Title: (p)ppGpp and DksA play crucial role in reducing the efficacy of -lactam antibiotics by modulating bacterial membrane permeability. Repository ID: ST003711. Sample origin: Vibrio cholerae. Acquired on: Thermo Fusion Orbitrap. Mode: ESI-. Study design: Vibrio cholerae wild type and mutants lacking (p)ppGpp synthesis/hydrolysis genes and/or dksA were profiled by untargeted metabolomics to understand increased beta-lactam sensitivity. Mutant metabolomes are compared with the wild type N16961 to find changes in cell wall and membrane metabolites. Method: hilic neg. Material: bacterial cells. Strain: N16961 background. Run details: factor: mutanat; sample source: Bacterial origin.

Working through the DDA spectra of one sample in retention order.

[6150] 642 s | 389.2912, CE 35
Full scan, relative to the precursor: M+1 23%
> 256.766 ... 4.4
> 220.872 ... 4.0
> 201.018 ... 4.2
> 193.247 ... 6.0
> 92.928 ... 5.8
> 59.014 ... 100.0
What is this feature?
Composition C21H41O6-; not identified further.
Peak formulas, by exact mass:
59.014: C2H3O2-

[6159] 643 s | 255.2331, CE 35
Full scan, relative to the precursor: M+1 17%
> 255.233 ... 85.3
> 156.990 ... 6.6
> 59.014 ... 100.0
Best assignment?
Composition C16H31O2-; not identified further.
Peak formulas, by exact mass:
255.233: C16H31O2- (precursor)
59.014: C2H3O2-
Ranked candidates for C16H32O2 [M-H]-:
tetradecan-2-yl acetate, CCCCCCCCCCCCC(C)OC(C)=O: 0.05
Tetradecyl acetate, CCCCCCCCCCCCCCOC(C)=O: 0.05
tetradecan-7-yl acetate, CCCCCCCC(CCCCCC)OC(C)=O: 0.04
tetradecan-6-yl acetate, CCCCCCCCC(CCCCC)OC(C)=O: 0.03
not listed: 0.83

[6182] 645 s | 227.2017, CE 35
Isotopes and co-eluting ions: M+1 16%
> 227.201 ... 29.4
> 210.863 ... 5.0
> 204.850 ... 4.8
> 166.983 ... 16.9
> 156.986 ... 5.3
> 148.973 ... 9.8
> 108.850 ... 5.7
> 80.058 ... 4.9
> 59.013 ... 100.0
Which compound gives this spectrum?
C14H27O2-; most likely C14H28O2 as [M-H]-. No structure assigned. Likely class: Fatty Acyls.
Peak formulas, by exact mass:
227.201: C14H27O2- (precursor)
59.013: C2H3O2-
Ranked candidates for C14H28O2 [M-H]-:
Dodecyl acetate, CCCCCCCCCCCCOC(C)=O: 0.11
Myristic acid, CCCCCCCCCCCCCC(=O)O: 0.10
not listed: 0.79

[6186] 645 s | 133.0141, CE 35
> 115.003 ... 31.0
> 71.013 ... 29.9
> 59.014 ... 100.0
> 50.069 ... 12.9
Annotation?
Composition C4H5O5-; not identified further.
Peak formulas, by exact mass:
115.003: C4H3O4- loss of H2O
71.013: C3H3O2- loss of CH2O3
59.014: C2H3O2- loss of C2H2O3

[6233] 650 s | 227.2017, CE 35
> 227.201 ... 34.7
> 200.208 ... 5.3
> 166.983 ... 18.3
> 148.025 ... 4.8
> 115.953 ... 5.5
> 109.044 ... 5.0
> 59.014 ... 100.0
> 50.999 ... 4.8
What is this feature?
C14H27O2-; most likely C14H28O2 as [M-H]-. No structure assigned. Likely class: Fatty Acyls.
Peak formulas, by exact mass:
227.201: C14H27O2- (precursor)
59.014: C2H3O2-
Ranked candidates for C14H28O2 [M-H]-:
Dodecyl acetate, CCCCCCCCCCCCOC(C)=O: 0.11
Myristic acid, CCCCCCCCCCCCCC(=O)O: 0.10
not listed: 0.79

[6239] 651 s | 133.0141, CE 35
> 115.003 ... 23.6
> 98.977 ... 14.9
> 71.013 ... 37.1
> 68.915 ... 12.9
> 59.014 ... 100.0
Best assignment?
Composition C4H5O5-; not identified further.
Peak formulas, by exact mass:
115.003: C4H3O4- loss of H2O
71.013: C3H3O2- loss of CH2O3
59.014: C2H3O2- loss of C2H2O3

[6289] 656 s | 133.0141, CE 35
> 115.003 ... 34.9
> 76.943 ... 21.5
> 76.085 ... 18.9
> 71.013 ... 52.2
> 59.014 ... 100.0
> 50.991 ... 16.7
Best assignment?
Composition C4H5O5-; not identified further.
Peak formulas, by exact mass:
115.003: C4H3O4- loss of H2O
71.013: C3H3O2- loss of CH2O3
59.014: C2H3O2- loss of C2H2O3

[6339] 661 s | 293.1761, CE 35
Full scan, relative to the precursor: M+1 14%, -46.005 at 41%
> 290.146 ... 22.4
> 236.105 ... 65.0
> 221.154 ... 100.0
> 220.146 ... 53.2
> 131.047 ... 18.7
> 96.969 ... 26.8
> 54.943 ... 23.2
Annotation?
Composition C17H25O4-; not identified further.
Peak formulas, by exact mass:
236.105: C13H16O4-•
221.154: C14H21O2- loss of C3H4O2
220.146: C14H20O2-•

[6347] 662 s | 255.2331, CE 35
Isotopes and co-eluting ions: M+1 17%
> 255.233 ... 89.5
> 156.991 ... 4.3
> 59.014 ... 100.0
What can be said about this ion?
C16H31O2-; most likely C16H32O2 as [M-H]-. No structure assigned. Likely class: Fatty Acyls.
Peak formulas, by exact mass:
255.233: C16H31O2- (precursor)
59.014: C2H3O2-
Ranked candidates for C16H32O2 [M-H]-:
Palmitic acid, CCCCCCCCCCCCCCCC(=O)O: 0.30
Tetradecyl acetate, CCCCCCCCCCCCCCOC(C)=O: 0.07
not listed: 0.63

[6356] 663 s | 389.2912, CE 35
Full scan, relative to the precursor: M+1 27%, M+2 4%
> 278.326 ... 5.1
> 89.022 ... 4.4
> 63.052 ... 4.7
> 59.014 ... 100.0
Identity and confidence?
Composition C21H41O6-; not identified further.
Peak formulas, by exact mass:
59.014: C2H3O2-
Ranked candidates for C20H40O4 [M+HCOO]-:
3-[(Z)-2-methoxyhexadec-4-enoxy]propane-1,2-diol, CCCCCCCCCCCC=CCC(COCC(O)CO)OC: 0.18
Solutol HS 15, CCCCCCC(O)CCCCCCCCCCC(=O)OCCO: 0.04
not listed: 0.78

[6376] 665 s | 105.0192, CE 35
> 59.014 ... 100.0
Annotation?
Composition C3H5O4-; not identified further.
Peak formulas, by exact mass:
59.014: C2H3O2- loss of CH2O2

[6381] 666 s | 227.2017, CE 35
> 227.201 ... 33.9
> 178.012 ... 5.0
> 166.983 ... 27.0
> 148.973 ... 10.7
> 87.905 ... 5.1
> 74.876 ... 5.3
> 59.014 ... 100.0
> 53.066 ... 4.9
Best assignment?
C14H27O2-; most likely C14H28O2 as [M-H]-. No structure assigned.
Peak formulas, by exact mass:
227.201: C14H27O2- (precursor)
59.014: C2H3O2-
Ranked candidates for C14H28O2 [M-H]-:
Dodecyl acetate, CCCCCCCCCCCCOC(C)=O: 0.11
Myristic acid, CCCCCCCCCCCCCC(=O)O: 0.10
not listed: 0.79
